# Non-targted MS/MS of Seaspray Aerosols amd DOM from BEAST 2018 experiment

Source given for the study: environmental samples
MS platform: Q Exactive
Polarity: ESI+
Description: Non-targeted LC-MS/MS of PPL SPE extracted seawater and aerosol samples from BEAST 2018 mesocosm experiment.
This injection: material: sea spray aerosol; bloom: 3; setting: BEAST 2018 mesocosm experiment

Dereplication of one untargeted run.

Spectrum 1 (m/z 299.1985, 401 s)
strong (>30%): 143.0845 [C11H11+] 145.1002 [C11H13+] 157.1001 [C12H13+] 159.1157 [C12H15+] 185.1311 [C14H17+] 299.1986 [C20H27O2+ (precursor)]
medium (5-30%): 93.0692 [C7H9+] 117.0690 [C9H9+] 129.0689 [C10H9+] 171.1156 [C13H15+]
Call: The ion is C20H27O2+.

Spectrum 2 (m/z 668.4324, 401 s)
strong (>30%): 88.0387 [C3H6NO2+] 668.4325 [C36H62NO10+ (precursor)]
medium (5-30%): 107.0847 [C8H11+] 111.0796 [C7H11O+] 119.0847 [C9H11+] 121.1003 [C9H13+] 155.1055 [C9H15O2+] 280.1888 [C16H26NO3+] 298.1992 [C16H28NO4+] 650.4220 [C36H60NO9+ (H2O lost)]
Call: The ion is C36H62NO10+.

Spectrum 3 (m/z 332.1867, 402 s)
strong (>30%): 169.1034 [C10H17S+] 202.1246 [C10H20NOS+] 248.1299 [C11H22NO3S+ (C5H8O lost)]
medium (5-30%): 127.0567 [C7H11S+] 167.0878 [C10H15S+] 184.1142 [C10H18NS+] 186.1298 [C10H20NS+] 198.1475 [C11H20NO2+] 270.1867 [C15H28NOS+ (CH2O3 lost)] 296.1659 [C16H26NO2S+ (2 H2O lost)]
Call: Ion C16H30NO4S+, likely [M+H]+ of C16H29NO4S; structure open.

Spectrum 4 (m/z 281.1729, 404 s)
strong (>30%): 123.0796 [C8H11O+] 151.0744 [C9H11O2+] 189.1261 [C13H17O+ (C3H8O3 lost)] 193.0846 [C11H13O3+ (C5H12O lost)] 213.1260 [C15H17O+ (CH8O3 lost)] 231.1366 [C15H19O2+ (CH6O2 lost)] 249.1469 [C15H21O3+ (CH4O lost)] 263.1622 [C16H23O3+ (H2O lost)] 281.1721 [C16H25O4+ (precursor)]
medium (5-30%): 207.1002 [C12H15O3+ (C4H10O lost)]
Call: The ion is C16H25O4+.

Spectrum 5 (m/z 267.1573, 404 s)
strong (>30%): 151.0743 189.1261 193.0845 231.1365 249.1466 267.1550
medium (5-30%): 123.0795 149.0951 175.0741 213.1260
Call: No annotation.

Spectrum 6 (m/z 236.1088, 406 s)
strong (>30%): 204.0829 [C12H14NS+ (CH4O lost)] 236.1089 [C13H18NOS+ (precursor)]
medium (5-30%): 158.0953 [C11H12N+ (C2H6OS lost)] 173.1187 206.0621 [C11H12NOS+ (C2H6 lost)] 219.1063 [C13H17NS+•] 221.0855 [C12H15NOS+•]
weak (<5%): 174.0902
Call: Ion C13H18NOS+, likely [M+H]+ of C13H17NOS; structure open.
Candidates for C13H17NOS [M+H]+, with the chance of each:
- CC1=CC(C)(C)Nc2ccc(S(C)=O)cc21 (in silico) (11%)
- other (89%)

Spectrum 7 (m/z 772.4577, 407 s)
strong (>30%): 754.4474 [C43H64NO10+ (H2O lost)]
medium (5-30%): 736.4376 [C43H62NO9+ (2 H2O lost)] 772.4597 [C43H66NO11+ (precursor)]
weak (<5%): 718.4279
Call: Ion C43H66NO11+, likely [M+H]+ of C43H65NO11; structure open.
Candidates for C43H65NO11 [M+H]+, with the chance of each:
- C=C1CCCC2=NCC(C)C(C)CC23CCC(C(O)CCC(=O)O)=CC3C2OC3(CC4CCCC5(CCC6(OC(C1)CC(O)C6O)O5)O4)CC(C)C(O)C2O3 (in silico) (12%)
- other (88%)

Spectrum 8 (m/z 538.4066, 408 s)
strong (>30%): 156.1009 [C8H14NO2+] 520.3966 [C31H54NO5+ (H2O lost)] 538.4086 [C31H56NO6+ (precursor)]
medium (5-30%): 95.0849 [C7H11+] 224.1633 [C13H22NO2+] 278.2096 [C17H28NO2+] 282.2046 [C16H28NO3+] 338.2305 [C19H32NO4+] 462.3549 [C28H48NO4+ (C3H8O2 lost)] 502.3860 [C31H52NO4+ (2 H2O lost)]
Call: Ion C31H56NO6+, likely [M+H]+ of C31H55NO6; structure open.

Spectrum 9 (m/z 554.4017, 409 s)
strong (>30%): 554.4022 [C31H56NO7+ (precursor)]
medium (5-30%): 95.0849 [C7H11+] 156.1010 [C8H14NO2+] 238.1786 [C14H24NO2+] 312.2148 [C17H30NO4+] 444.3446 [C28H46NO3+] 462.3544 [C28H48NO4+ (C3H8O3 lost)] 500.3704 [C31H50NO4+ (3 H2O lost)] 518.3806 [C31H52NO5+ (2 H2O lost)] 536.3914 [C31H54NO6+ (H2O lost)]
Call: The ion is C31H56NO7+.

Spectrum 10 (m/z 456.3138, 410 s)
strong (>30%): 131.0695 [C6H11O3+]
medium (5-30%): 103.0747 [C5H11O2+] 117.0903 [C6H13O2+] 175.1318 [C9H19O3+]
weak (<5%): 101.0591 115.0746 189.1108 [C9H17O4+] 439.2873
Call: Ion C21H46NO9+, likely [M+NH4]+ of C21H42O9; structure open.
Candidates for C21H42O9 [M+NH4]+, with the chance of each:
- CC(O)COC(C)COC(C)COC(C)COC(C)COC(C)COC(C)C(=O)O (in silico) (19%)
- CC(O)COC(C)COC(C)COC(C)COC(C)COC(C)COCCC(=O)O (8%)
- other (73%)

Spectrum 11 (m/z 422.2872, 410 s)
strong (>30%): 81.0695 [C6H9+] 85.0644 [C5H9O+] 102.0907 [C5H12NO+] 109.1005 [C8H13+] 147.0794 [C10H11O+] 159.0645 [C7H11O4+] 175.0743 [C11H11O2+] 189.0899 [C12H13O2+] 229.1216 [C15H17O2+] 303.1936 [C19H27O3+]
Call: The ion is C24H40NO5+.

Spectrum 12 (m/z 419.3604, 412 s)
strong (>30%): 114.0906 [C6H12NO+] 131.1170 [C6H15N2O+] 143.1169 [C7H15N2O+] 199.1791 [C11H23N2O+] 419.3604 [C26H47N2O2+ (precursor)]
medium (5-30%): 81.0695 [C6H9+] 84.0803 [C5H10N+] 93.0693 [C7H9+] 95.0849 [C7H11+] 109.1005 [C8H13+]
Call: Ion C26H47N2O2+, likely [M+H]+ of C26H46N2O2; structure open.

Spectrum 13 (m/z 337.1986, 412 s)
strong (>30%): 97.0278 [C5H5O2+] 151.0744 [C9H11O2+] 235.1314 [C14H19O3+] 337.1986 [C19H29O5+ (precursor)]
medium (5-30%): 129.0537 [C6H9O3+] 189.1260 [C13H17O+] 207.1366 [C13H19O2+] 273.0992 291.1101 305.1726 [C18H25O4+ (CH4O lost)]
Call: Ion C19H29O5+, likely [M+H]+ of C19H28O5; structure open.

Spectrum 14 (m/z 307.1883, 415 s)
strong (>30%): 151.0744 [C9H11O2+] 207.1366 [C13H19O2+]
medium (5-30%): 109.0641 [C7H9O+] 123.0796 [C8H11O+] 189.1261 [C13H17O+] 249.1468 [C15H21O3+ (C3H6O lost)] 289.1778 [C18H25O3+ (H2O lost)] 307.1881 [C18H27O4+ (precursor)]
weak (<5%): 213.1260 231.1365
Call: The ion is C18H27O4+.

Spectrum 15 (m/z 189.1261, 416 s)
strong (>30%): 171.1157 [C13H15+ (H2O lost)] 189.1261 [C13H17O+ (precursor)]
medium (5-30%): 119.0847 [C9H11+ (C4H6O lost)] 145.1002 [C11H13+ (C2H4O lost)] 147.1158 [C11H15+ (C2H2O lost)] 156.0924 [C12H12+•] 159.1158 [C12H15+ (CH2O lost)]
weak (<5%): 105.0692 [C8H9+ (C5H8O lost)] 147.0794 [C10H11O+ (C3H6 lost)] 174.1027
Call: The ion is C13H17O+. Possibly an in-source product of 14.

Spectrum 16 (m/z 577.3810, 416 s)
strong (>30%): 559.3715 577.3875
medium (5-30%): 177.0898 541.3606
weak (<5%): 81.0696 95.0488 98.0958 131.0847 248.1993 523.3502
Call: Not annotated.

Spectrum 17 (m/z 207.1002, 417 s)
strong (>30%): 147.0793 [C10H11O+ (C2H4O2 lost)] 147.1157 165.0898 [C10H13O2+ (C2H2O lost)] 189.0896 [C12H13O2+ (H2O lost)] 189.1258 207.1002 [C12H15O3+ (precursor)]
medium (5-30%): 85.0279 [C4H5O2+] 119.0846 [C9H11+ (C3H4O3 lost)] 123.0795 [C8H11O+ (C4H4O2 lost)] 161.0949 [C11H13O+ (CH2O2 lost)]
Call: The ion is C12H15O3+.

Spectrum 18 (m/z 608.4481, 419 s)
strong (>30%): 274.1996 [C14H28NO4+]
medium (5-30%): 81.0695 [C6H9+] 95.0849 [C7H11+] 121.1005 [C9H13+] 147.1157 [C11H15+] 156.1375 [C9H18NO+] 200.1633 [C11H22NO2+] 230.1738 [C12H24NO3+] 554.4155 [C35H56NO4+ (3 H2O lost)] 572.4280 [C35H58NO5+ (2 H2O lost)]
Call: The ion is C35H62NO7+.

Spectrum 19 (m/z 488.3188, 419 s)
strong (>30%): 89.0592 [C4H9O2+] 113.0954 [C7H13O+] 133.0851 [C6H13O3+] 147.0795 [C10H11O+]
medium (5-30%): 87.0436 [C4H7O2+] 95.0849 [C7H11+] 121.0639 [C8H9O+] 187.1107 [C13H15O+] 435.2717 [C25H39O6+ (2 H2O + NH3 lost)] 453.2812 [C25H41O7+ (H2O + NH3 lost)]
Call: Ion C25H46NO8+, likely [M+NH4]+ of C25H42O8; structure open.

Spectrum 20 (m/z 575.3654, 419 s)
strong (>30%): 557.3556 [C32H49N2O6+ (H2O lost)] 575.3668 [C32H51N2O7+ (precursor)]
medium (5-30%): 539.3451 [C32H47N2O5+ (2 H2O lost)]
weak (<5%): 81.0696 [C6H9+] 98.0958 [C6H12N+] 110.0958 [C7H12N+] 112.1113 124.1114 177.0900 [C11H13O2+] 521.3354 [C32H45N2O4+ (3 H2O lost)]
Call: Ion C32H51N2O7+, likely [M+H]+ of C32H50N2O7; structure open.

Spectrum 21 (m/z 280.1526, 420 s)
strong (>30%): 120.0800 [C8H10N+] 166.0852 [C9H12NO2+]
medium (5-30%): 234.1474 [C14H20NO2+ (CH2O2 lost)]
weak (<5%): 179.1055 280.1536 [C15H22NO4+ (precursor)]
Call: The ion is C15H22NO4+.

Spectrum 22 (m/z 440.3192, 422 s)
strong (>30%): 115.0746 [C6H11O2+]
medium (5-30%): 97.0642 [C6H9O+] 117.0903 [C6H13O2+] 173.1163 [C9H17O3+] 175.1318 [C9H19O3+]
weak (<5%): 81.0695 95.0849 107.0849 131.0694 [C6H11O3+] 133.0852 [C6H13O3+]
Call: Ion C21H46NO8+, likely [M+NH4]+ of C21H42O8; structure open. Class: Organooxygen compounds.
Candidates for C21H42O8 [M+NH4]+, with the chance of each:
- CC(O)COC(C)COC(C)COC(C)COC(C)COC(C)COCC1CO1 (in silico) (13%)
- other (87%)

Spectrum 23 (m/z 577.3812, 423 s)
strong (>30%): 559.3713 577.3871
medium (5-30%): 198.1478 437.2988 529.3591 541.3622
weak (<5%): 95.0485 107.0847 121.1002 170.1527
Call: No annotation.

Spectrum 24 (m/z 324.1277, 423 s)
strong (>30%): 120.0106 [C3H6NO2S+] 165.9980 [C4H8NO2S2+] 194.9767 [C5H7O4S2+] 212.0032 [C5H10NO4S2+] 324.1276 [C13H26NO4S2+ (precursor)]
medium (5-30%): 111.1161 [C8H15+] 122.9560 [C2H3O2S2+] 151.9824 [C3H6NO2S2+] 193.9927 [C5H8NO3S2+] 278.1225 [C12H24NO2S2+ (CH2O2 lost)]
Call: Ion C13H26NO4S2+, likely [M+H]+ of C13H25NO4S2; structure open.
Candidates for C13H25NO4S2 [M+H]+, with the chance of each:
- CCCCCCCCOC(=O)CSSCC(N)C(=O)O (in silico) (14%)
- CCCCC(CC)COC(=O)CSSCC(N)C(=O)O (in silico) (5%)
- other (81%)

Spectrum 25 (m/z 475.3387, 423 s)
strong (>30%): 81.0695 [C6H9+] 83.0851 [C6H11+] 93.0693 [C7H9+] 95.0849 [C7H11+] 97.1006 [C7H13+] 107.0849 [C8H11+] 109.1005 [C8H13+] 121.1005 [C9H13+] 127.1109 [C8H15O+] 457.3330
Call: The ion is C29H47O5+.

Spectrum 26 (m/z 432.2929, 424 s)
strong (>30%): 89.0592 [C4H9O2+] 121.0640 [C8H9O+] 133.0851 [C6H13O3+] 165.0900 [C10H13O2+] 315.1783 [C16H27O6+] 415.2663 [C22H39O7+ (NH3 lost)]
medium (5-30%): 83.0851 [C6H11+] 93.0693 [C7H9+] 147.0796 [C10H11O+] 209.1158 [C12H17O3+]
Call: Ion C22H42NO7+, likely [M+NH4]+ of C22H38O7; structure open.

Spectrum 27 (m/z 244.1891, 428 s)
strong (>30%): 226.1787 [C13H24NO2+ (H2O lost)]
medium (5-30%): 81.0695 [C6H9+] 83.0851 [C6H11+] 95.0849 [C7H11+] 107.0848 [C8H11+] 163.1470 [C12H19+ (CH7NO3 lost)] 180.1734 [C12H22N+ (CH2O2 + H2O lost)] 181.1574 [C12H21O+ (CH5NO2 lost)] 198.1838 [C12H24NO+ (CH2O2 lost)] 208.1680 [C13H22NO+ (2 H2O lost)]
Call: Ion C13H26NO3+, likely [M+H]+ of C13H25NO3; structure open. Class: Fatty Acyls.
Candidates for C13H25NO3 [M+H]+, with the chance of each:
- 13-amino-13-oxotridecanoic acid, NC(=O)CCCCCCCCCCCC(=O)O (in silico) (21%)
- other (79%)

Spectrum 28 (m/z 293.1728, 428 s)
strong (>30%): 121.0276 [C7H5O2+] 147.0431 [C9H7O2+] 209.0795 [C11H13O4+ (C6H12 lost)] 231.1365 [C15H19O2+ (C2H6O2 lost)] 293.1728 [C17H25O4+ (precursor)]
medium (5-30%): 121.0639 [C8H9O+] 165.0536 [C9H9O3+] 205.1210 [C13H17O2+ (C4H8O2 lost)] 227.0900 249.1468 [C15H21O3+ (C2H4O lost)]
Call: The ion is C17H25O4+.

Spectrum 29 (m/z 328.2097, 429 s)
strong (>30%): 293.1729 [C17H25O4+ (H2O + NH3 lost)]
medium (5-30%): 121.0276 [C7H5O2+] 129.0901 [C7H13O2+] 147.0431 [C9H7O2+] 205.1209 209.0795 227.0900 [C11H15O5+] 231.1365 [C15H19O2+ (C2H11NO3 lost)]
weak (<5%): 165.0900 [C10H13O2+] 249.1470 [C15H21O3+ (C2H9NO2 lost)]
Call: Ion C17H30NO5+, likely [M+NH4]+ of C17H26O5; structure open.

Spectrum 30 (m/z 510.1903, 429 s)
strong (>30%): 165.9981 177.0317 205.9927 233.9877 [C7H8NO4S2+] 251.9980 [C7H10NO5S2+] 269.0245 278.1227 381.1490 [C15H29N2O5S2+] 435.1592 [C18H31N2O6S2+ (C2H5NO2 lost)]
medium (5-30%): 130.0491 [C5H8NO3+]
Call: Ion C20H36N3O8S2+, likely [M+H]+ of C20H35N3O8S2; structure open. Class: Carboxylic acids and derivatives.
